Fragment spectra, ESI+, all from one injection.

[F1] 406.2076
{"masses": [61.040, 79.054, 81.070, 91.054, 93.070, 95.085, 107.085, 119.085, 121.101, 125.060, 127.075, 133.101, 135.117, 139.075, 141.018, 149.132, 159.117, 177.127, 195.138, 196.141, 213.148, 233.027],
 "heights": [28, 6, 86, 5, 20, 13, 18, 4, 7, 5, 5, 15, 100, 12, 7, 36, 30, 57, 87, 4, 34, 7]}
Level 3: related to the [M+NH4]+ ion of 2-[2-[(Z)-pent-2-enyl]-3-[3,4,5-trihydroxy-6-(hydroxymethyl)oxan-2-yl]oxycyclopentyl]acetic acid, CCC=CCC1C(CC(=O)O)CCC1OC1OC(CO)C(O)C(O)C1O, with +O -H2 (+13.9793 Da). (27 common, 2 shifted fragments) Likely C18H28O9, observed as [M+NH4]+. Treat the relationship as a lead only. RT 3.5 min.
Peaks: m/z 79.054 C6H7+; m/z 81.070 C6H9+; m/z 91.054 C7H7+; m/z 93.070 C7H9+; m/z 95.085 C7H11+; m/z 107.085 C8H11+; m/z 119.085 C9H11+; m/z 121.101 C9H13+; m/z 125.060 C7H9O2+; m/z 133.101 C10H13+; m/z 135.117 C10H15+; m/z 139.075 C8H11O2+; m/z 141.018 C6H5O4+; m/z 149.132 C11H17+; m/z 159.117 C12H15+; m/z 177.127 C12H17O+; m/z 195.138 C12H19O2+

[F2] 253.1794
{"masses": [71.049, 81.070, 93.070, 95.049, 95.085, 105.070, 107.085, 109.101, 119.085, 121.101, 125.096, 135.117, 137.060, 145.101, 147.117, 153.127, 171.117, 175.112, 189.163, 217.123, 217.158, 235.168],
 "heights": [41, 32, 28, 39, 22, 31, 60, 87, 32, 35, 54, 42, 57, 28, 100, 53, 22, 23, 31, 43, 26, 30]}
Ion formula C15H25O3+; adduct and structure open. Confidence 1.00. RT 3.6 min.
Peaks: m/z 71.049 C4H7O+; m/z 81.070 C6H9+; m/z 93.070 C7H9+; m/z 95.049 C6H7O+; m/z 95.085 C7H11+; m/z 105.070 C8H9+; m/z 107.085 C8H11+; m/z 109.101 C8H13+; m/z 119.085 C9H11+; m/z 121.101 C9H13+; m/z 125.096 C8H13O+; m/z 135.117 C10H15+; m/z 137.060 C8H9O2+; m/z 147.117 C11H15+; m/z 153.127 C10H17O+; m/z 171.117 C13H15+; m/z 175.112 C12H15O+; m/z 189.163 C14H21+; m/z 217.158 C15H21O+; m/z 235.168 C15H23O2+

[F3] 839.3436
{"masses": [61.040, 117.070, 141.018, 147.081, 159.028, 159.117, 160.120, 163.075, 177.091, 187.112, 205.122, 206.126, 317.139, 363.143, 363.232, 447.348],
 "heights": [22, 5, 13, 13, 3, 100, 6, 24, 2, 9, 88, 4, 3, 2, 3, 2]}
Not annotated. RT 3.5 min.

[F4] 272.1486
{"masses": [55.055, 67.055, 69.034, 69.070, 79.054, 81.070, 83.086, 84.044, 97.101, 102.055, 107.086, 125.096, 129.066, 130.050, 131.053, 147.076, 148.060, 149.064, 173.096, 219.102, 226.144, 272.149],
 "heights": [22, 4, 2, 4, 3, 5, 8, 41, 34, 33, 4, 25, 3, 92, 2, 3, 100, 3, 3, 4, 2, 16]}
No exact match. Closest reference: 3-hydroxylauroyl glutamic acid, CCCCCCCCCC(O)CC(=O)NC(CCC(=O)O)C(=O)O ([M+H-H2O]+ 328.2118), shifted by -56.0626 (-C4H8). 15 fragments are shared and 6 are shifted. Ion formula C13H22NO5+. Treat the relationship as a lead only. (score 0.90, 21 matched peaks). RT 3.5 min.
Peaks: m/z 55.055 C4H7+; m/z 67.055 C5H7+; m/z 69.070 C5H9+; m/z 79.054 C6H7+; m/z 81.070 C6H9+; m/z 83.086 C6H11+; m/z 84.044 C4H6NO+; m/z 97.101 C7H13+; m/z 102.055 C4H8NO2+; m/z 107.086 C8H11+; m/z 125.096 C8H13O+; m/z 130.050 C5H8NO3+; m/z 148.060 C5H10NO4+; m/z 226.144 C12H20NO3+; m/z 272.149 C13H22NO5+ (precursor)

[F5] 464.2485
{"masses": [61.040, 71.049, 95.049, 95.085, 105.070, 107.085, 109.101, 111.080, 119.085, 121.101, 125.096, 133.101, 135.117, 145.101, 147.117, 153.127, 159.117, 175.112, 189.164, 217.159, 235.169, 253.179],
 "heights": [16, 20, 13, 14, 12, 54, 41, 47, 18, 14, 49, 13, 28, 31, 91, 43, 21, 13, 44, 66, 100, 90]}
Ion C21H38NO10+, likely [M+NH4]+ of C21H34O10; structure open. Confidence 0.97. RT 3.5 min.
Peaks: m/z 71.049 C4H7O+; m/z 95.049 C6H7O+; m/z 95.085 C7H11+; m/z 105.070 C8H9+; m/z 107.085 C8H11+; m/z 109.101 C8H13+; m/z 111.080 C7H11O+; m/z 119.085 C9H11+; m/z 121.101 C9H13+; m/z 125.096 C8H13O+; m/z 133.101 C10H13+; m/z 135.117 C10H15+; m/z 145.101 C11H13+; m/z 147.117 C11H15+; m/z 153.127 C10H17O+; m/z 159.117 C12H15+; m/z 175.112 C12H15O+; m/z 189.164 C14H21+; m/z 217.159 C15H21O+; m/z 235.169 C15H23O2+; m/z 253.179 C15H25O3+

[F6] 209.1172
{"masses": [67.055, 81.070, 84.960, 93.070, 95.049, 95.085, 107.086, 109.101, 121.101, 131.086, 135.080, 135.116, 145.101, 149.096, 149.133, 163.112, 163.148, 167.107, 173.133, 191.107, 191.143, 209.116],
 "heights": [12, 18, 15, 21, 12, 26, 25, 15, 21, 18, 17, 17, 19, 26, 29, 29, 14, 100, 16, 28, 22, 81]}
Ion formula C12H17O3+; adduct and structure open. Confidence 0.99. RT 3.5 min.
Peaks: m/z 67.055 C5H7+; m/z 81.070 C6H9+; m/z 93.070 C7H9+; m/z 95.049 C6H7O+; m/z 95.085 C7H11+; m/z 107.086 C8H11+; m/z 109.101 C8H13+; m/z 121.101 C9H13+; m/z 131.086 C10H11+; m/z 135.080 C9H11O+; m/z 135.116 C10H15+; m/z 145.101 C11H13+; m/z 149.096 C10H13O+; m/z 163.112 C11H15O+; m/z 167.107 C10H15O2+; m/z 191.107 C12H15O2+; m/z 209.116 C12H17O3+ (precursor)

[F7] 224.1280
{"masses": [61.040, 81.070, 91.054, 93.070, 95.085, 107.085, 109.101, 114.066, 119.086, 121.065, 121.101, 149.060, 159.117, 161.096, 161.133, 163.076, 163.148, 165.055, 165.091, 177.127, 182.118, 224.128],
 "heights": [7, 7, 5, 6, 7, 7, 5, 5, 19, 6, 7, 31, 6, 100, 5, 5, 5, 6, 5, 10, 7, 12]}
Ion C12H18NO3+, likely [M+NH4]+ of C12H14O3; structure open. Confidence 0.92. RT 3.5 min.
Peaks: m/z 81.070 C6H9+; m/z 91.054 C7H7+; m/z 93.070 C7H9+; m/z 95.085 C7H11+; m/z 107.085 C8H11+; m/z 109.101 C8H13+; m/z 119.086 C9H11+; m/z 121.065 C8H9O+; m/z 121.101 C9H13+; m/z 149.060 C9H9O2+; m/z 161.096 C11H13O+; m/z 163.076 C10H11O2+; m/z 165.055 C9H9O3+; m/z 165.091 C10H13O2+; m/z 182.118 C10H16NO2+; m/z 224.128 C12H18NO3+ (precursor)
Structure candidates for C12H14O3 [M+NH4]+, most likely first: 16% 2-[4-(3-oxobutyl)phenyl]acetic acid, CC(=O)CCc1ccc(CC(=O)O)cc1; 7% 2-(2-ethyl-2,3-dihydro-1-benzofuran-5-yl)acetic acid, CCC1Cc2cc(CC(=O)O)ccc2O1; 4% 2-[4-(2-oxopropyl)phenyl]propanoic acid, CC(=O)Cc1ccc(C(C)C(=O)O)cc1; 73% other

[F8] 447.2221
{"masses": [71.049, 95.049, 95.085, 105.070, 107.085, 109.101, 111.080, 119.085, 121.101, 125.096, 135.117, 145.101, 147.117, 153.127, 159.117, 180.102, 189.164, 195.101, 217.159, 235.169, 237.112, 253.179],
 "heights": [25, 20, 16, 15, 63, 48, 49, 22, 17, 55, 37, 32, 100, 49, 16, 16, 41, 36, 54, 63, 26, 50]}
Ion formula C21H35O10+; adduct and structure open. Confidence 0.98. RT 3.5 min.
Peaks: m/z 71.049 C4H7O+; m/z 95.049 C6H7O+; m/z 95.085 C7H11+; m/z 105.070 C8H9+; m/z 107.085 C8H11+; m/z 109.101 C8H13+; m/z 111.080 C7H11O+; m/z 119.085 C9H11+; m/z 121.101 C9H13+; m/z 125.096 C8H13O+; m/z 135.117 C10H15+; m/z 145.101 C11H13+; m/z 147.117 C11H15+; m/z 153.127 C10H17O+; m/z 159.117 C12H15+; m/z 189.164 C14H21+; m/z 195.101 C11H15O3+; m/z 217.159 C15H21O+; m/z 235.169 C15H23O2+; m/z 237.112 C13H17O4+; m/z 253.179 C15H25O3+

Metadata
Source: Homo sapiens
Acquired on: Q Exactive
Preparation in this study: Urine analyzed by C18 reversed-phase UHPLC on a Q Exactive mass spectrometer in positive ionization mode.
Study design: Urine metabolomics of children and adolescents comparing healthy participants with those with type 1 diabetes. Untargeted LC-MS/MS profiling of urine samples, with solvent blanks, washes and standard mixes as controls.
This injection: method: C18 RP-UHPLC positive mode, Q Exactive; material: urine; clinical group: healthy
Project: SEED Grants - - Urine
Repository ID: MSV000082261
